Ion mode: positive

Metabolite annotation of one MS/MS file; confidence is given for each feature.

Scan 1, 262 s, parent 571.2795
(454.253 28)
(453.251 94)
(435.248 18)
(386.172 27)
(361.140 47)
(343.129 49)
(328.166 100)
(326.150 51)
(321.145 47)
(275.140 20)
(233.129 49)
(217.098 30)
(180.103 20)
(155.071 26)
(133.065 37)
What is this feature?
Not annotated.

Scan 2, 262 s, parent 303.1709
(303.170 3) <C17H23N2O3+ (precursor)>
(181.106 5)
(180.102 100) <C10H14NO2+>
(138.092 3)
(134.097 2)
(126.092 3)
(124.076 12) <C7H10NO+>
(109.101 2)
(107.086 2)
(95.086 2)
(90.977 5)
(81.070 3)
(69.070 2)
What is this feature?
Tentative composition C17H23N2O3+.

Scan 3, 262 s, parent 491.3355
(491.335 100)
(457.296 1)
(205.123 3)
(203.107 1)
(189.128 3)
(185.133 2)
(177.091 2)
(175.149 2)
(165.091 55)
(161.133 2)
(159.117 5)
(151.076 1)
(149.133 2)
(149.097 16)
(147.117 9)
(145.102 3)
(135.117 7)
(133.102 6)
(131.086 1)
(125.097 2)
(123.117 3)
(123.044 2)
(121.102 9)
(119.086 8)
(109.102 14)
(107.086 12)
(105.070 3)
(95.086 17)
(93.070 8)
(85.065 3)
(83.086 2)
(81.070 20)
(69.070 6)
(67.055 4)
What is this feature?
Unknown.

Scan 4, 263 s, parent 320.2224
(320.222 100) <C19H30NO3+ (precursor)>
(305.175 2)
(303.232 6)
(276.160 6) <C16H22NO3+>
(205.050 3)
(173.133 1)
(161.132 2)
(159.117 3) <C12H15+>
(151.076 3) <C9H11O2+>
(147.117 3) <C11H15+>
(145.101 3) <C11H13+>
(135.117 4) <C10H15+>
(135.044 3) <C8H7O2+>
(133.102 6) <C10H13+>
(123.044 6) <C7H7O2+>
(121.101 6) <C9H13+>
(119.086 6) <C9H11+>
(109.101 6) <C8H13+>
(107.086 6) <C8H11+>
(105.070 3) <C8H9+>
(98.060 2)
(95.086 10) <C7H11+>
(93.070 6) <C7H9+>
(81.070 10) <C6H9+>
(73.085 3)
(72.081 64) <C4H10N+>
(69.070 2)
(67.055 3) <C5H7+>
Annotation?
Ion formula C19H30NO3+; adduct and structure open.

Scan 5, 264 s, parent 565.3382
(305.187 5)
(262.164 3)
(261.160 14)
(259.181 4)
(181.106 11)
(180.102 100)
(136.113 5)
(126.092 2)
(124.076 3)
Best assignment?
No confident match or formula.

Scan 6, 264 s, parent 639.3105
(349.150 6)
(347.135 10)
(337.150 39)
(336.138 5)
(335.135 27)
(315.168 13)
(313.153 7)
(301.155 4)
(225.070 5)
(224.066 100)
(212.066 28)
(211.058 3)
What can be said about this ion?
Unknown.

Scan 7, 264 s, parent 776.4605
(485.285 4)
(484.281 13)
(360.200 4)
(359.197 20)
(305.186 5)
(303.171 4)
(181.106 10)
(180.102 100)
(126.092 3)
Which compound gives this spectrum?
Unassigned.

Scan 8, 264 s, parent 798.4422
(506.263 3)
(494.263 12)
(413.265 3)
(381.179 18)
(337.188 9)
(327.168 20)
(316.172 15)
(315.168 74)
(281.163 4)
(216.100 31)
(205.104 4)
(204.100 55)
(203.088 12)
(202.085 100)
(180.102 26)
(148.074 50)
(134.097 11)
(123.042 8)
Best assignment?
No annotation.

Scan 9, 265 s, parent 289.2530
(289.253 100) <C20H33O+ (precursor)>
(271.243 17) <C20H31+>
(242.248 16)
(215.180 18) <C16H23+>
(201.165 7) <C15H21+>
(189.164 9) <C14H21+>
(187.149 6) <C14H19+>
(177.164 5) <C13H21+>
(175.149 16) <C13H19+>
(173.133 24) <C13H17+>
(166.087 5)
(163.148 27) <C12H19+>
(161.133 44) <C12H17+>
(159.117 42) <C12H15+>
(149.133 20) <C11H17+>
(147.117 27) <C11H15+>
(145.102 15) <C11H13+>
(135.117 21) <C10H15+>
(133.102 21) <C10H13+>
(125.097 5) <C8H13O+>
(123.117 18) <C9H15+>
(121.102 35) <C9H13+>
(119.086 39) <C9H11+>
(109.102 40) <C8H13+>
(107.086 36) <C8H11+>
(105.070 19) <C8H9+>
(99.081 40) <C6H11O+>
(95.086 54) <C7H11+>
(93.070 20) <C7H9+>
(90.977 23)
(85.065 24) <C5H9O+>
(83.086 10) <C6H11+>
(81.070 75) <C6H9+>
(69.070 16) <C5H9+>
(67.055 13) <C5H7+>
(55.055 7) <C4H7+>
What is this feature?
Ion formula C20H33O+; adduct and structure open.

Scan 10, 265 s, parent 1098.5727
(433.333 23) <C27H45O4+>
(415.321 19) <C27H43O3+>
(325.114 10) <C12H21O10+>
(289.217 22) <C19H29O2+>
(271.206 18) <C19H27O+>
(163.061 17) <C6H11O5+>
(155.071 7) <C8H11O3+>
(145.050 81) <C6H9O4+>
(127.039 41) <C6H7O3+>
(97.029 27) <C5H5O2+>
(91.039 17) <C3H7O3+>
(85.029 100) <C4H5O2+>
(69.034 10) <C4H5O+>
(61.029 11) <C2H5O2+>
Identity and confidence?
C51H88NO24+; most likely C51H84O24 as [M+NH4]+. No structure assigned. Likely class: Steroids and steroid derivatives.

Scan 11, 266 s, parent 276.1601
(276.161 48) <C16H22NO3+ (precursor)>
(203.071 6) <C12H11O3+>
(203.062 6)
(202.059 19)
(201.055 6)
(177.092 21) <C11H13O2+>
(175.076 2)
(161.060 6) <C10H9O2+>
(157.050 8)
(149.133 3)
(147.117 2)
(145.065 9) <C10H9O+>
(137.060 7) <C8H9O2+>
(136.048 18)
(135.117 8) <C10H15+>
(135.045 100) <C8H7O2+>
(133.102 2)
(121.102 9) <C9H13+>
(119.086 4)
(117.070 4)
(109.102 3)
(107.086 6) <C8H11+>
(105.070 3)
(95.086 7) <C7H11+>
(93.070 7) <C7H9+>
(86.097 2)
(83.086 3)
(81.070 7) <C6H9+>
(79.055 2)
(74.097 8) <C4H12N+>
(67.055 5) <C5H7+>
(57.070 5) <C4H9+>
(55.055 3)
Annotation?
Ion formula C16H22NO3+; adduct and structure open. Likely class: Benzodioxoles.

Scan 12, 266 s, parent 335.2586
(317.248 43) <C21H33O2+>
(243.113 59)
(133.102 47) <C10H13+>
(131.086 37) <C10H11+>
(121.102 44) <C9H13+>
(119.086 42) <C9H11+>
(109.101 42) <C8H13+>
(107.086 55) <C8H11+>
(95.086 54) <C7H11+>
(93.070 60) <C7H9+>
(83.086 39) <C6H11+>
(81.070 73) <C6H9+>
(81.034 100) <C5H5O+>
(71.086 41) <C5H11+>
(69.070 37) <C5H9+>
(67.055 63) <C5H7+>
What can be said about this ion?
Ion formula C21H35O3+; adduct and structure open.

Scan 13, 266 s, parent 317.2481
(317.248 100) <C21H33O2+ (precursor)>
(301.180 24)
(299.237 36) <C21H31O+>
(217.159 58) <C15H21O+>
(203.144 72) <C14H19O+>
(193.123 27) <C12H17O2+>
(185.133 27) <C14H17+>
(165.091 86) <C10H13O2+>
(147.117 29) <C11H15+>
(145.102 34) <C11H13+>
(137.060 28) <C8H9O2+>
(135.117 30) <C10H15+>
(133.102 44) <C10H13+>
(131.086 50) <C10H11+>
(129.070 28) <C10H9+>
(121.102 46) <C9H13+>
(121.065 35) <C8H9O+>
(119.086 47) <C9H11+>
(117.070 26) <C9H9+>
(109.101 53) <C8H13+>
(107.086 47) <C8H11+>
(107.049 29) <C7H7O+>
(105.070 43) <C8H9+>
(99.081 55) <C6H11O+>
(95.086 67) <C7H11+>
(95.049 43) <C6H7O+>
(93.070 61) <C7H9+>
(91.054 36) <C7H7+>
(83.086 51) <C6H11+>
(81.070 79) <C6H9+>
(81.034 92) <C5H5O+>
(79.055 36) <C6H7+>
(71.086 78) <C5H11+>
(69.070 40) <C5H9+>
(67.055 69) <C5H7+>
(55.055 24) <C4H7+>
Identity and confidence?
Ion formula C21H33O2+; adduct and structure open. May be an in-source fragment of 12.

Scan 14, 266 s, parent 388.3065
(318.251 21)
(317.248 82) <C21H33O2+>
(299.237 18) <C21H31O+>
(235.170 26)
(217.159 34)
(211.133 21) <C12H19O3+>
(203.144 39) <C14H19O+>
(195.139 43) <C12H19O2+>
(193.123 50) <C12H17O2+>
(185.133 18) <C14H17+>
(159.117 19) <C12H15+>
(157.102 19) <C12H13+>
(147.117 22) <C11H15+>
(145.102 21) <C11H13+>
(135.117 21) <C10H15+>
(135.081 16) <C9H11O+>
(133.102 31) <C10H13+>
(131.086 32) <C10H11+>
(121.102 33) <C9H13+>
(121.065 30) <C8H9O+>
(119.086 29) <C9H11+>
(109.101 29) <C8H13+>
(107.086 28) <C8H11+>
(105.070 22) <C8H9+>
(99.081 33) <C6H11O+>
(95.086 40) <C7H11+>
(95.049 29) <C6H7O+>
(93.070 36) <C7H9+>
(91.054 22) <C7H7+>
(83.086 33) <C6H11+>
(81.070 53) <C6H9+>
(81.034 100) <C5H5O+>
(79.055 25) <C6H7+>
(71.086 45) <C5H11+>
(69.070 16) <C5H9+>
(67.055 45) <C5H7+>
Identity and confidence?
C21H42NO5+; most likely C21H38O5 as [M+NH4]+. No structure assigned. Likely class: Fatty Acyls.

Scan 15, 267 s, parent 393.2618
(393.262 100) <C21H38NaO5+ (precursor)>
(375.251 1) <C21H36NaO4+>
(356.267 1)
(334.244 3)
(333.241 11) <C19H34NaO3+>
(328.272 1)
(293.173 1) <C15H26NaO4+>
(283.152 1) <C13H24NaO5+>
(279.157 1) <C14H24NaO4+>
(253.141 3) <C12H22NaO4+>
(150.027 1)
(149.024 2)
Annotation?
C21H38NaO5+; most likely C21H38O5 as [M+Na]+. No structure assigned.

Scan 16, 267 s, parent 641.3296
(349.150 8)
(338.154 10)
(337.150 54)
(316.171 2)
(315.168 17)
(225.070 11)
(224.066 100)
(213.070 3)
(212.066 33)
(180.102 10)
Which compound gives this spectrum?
Unassigned.

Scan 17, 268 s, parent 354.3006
(337.253 2)
(336.289 4)
(309.258 4)
(237.241 20)
(236.238 100) <C16H30N+>
(219.211 3)
(149.133 7) <C11H17+>
(147.117 3)
(145.102 2)
(140.144 5) <C9H18N+>
(137.133 4) <C10H17+>
(135.117 14) <C10H15+>
(133.102 2)
(123.117 5) <C9H15+>
(121.102 14) <C9H13+>
(109.102 7) <C8H13+>
(107.086 7) <C8H11+>
(95.086 18) <C7H11+>
(93.070 8) <C7H9+>
(83.086 4)
(83.049 2)
(81.070 23) <C6H9+>
(79.055 4) <C6H7+>
(69.070 5) <C5H9+>
(67.055 17) <C5H7+>
(56.050 2)
(55.055 3)
Annotation?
Ion formula C21H40NO3+; adduct and structure open.

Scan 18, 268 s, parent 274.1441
(274.144 71) <C16H20NO3+ (precursor)>
(256.264 3)
(206.118 2) <C12H16NO2+>
(202.059 14)
(201.055 100) <C12H9O3+>
(175.076 3) <C11H11O2+>
(173.060 7) <C11H9O2+>
(171.044 6) <C11H7O2+>
(159.044 2) <C10H7O2+>
(145.065 5) <C10H9O+>
(143.050 7) <C10H7O+>
(136.048 6)
(135.044 73) <C8H7O2+>
(115.055 5) <C9H7+>
(106.087 3)
(88.076 3)
(57.070 5) <C4H9+>
Best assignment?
Level 2: Piperlonguminine | C16H19NO3 | [M+H]+ | CC(C)CNC(=O)C=CC=Cc1ccc2c(c1)OCO2 Stereochemistry is not determined. Class: Benzodioxoles.
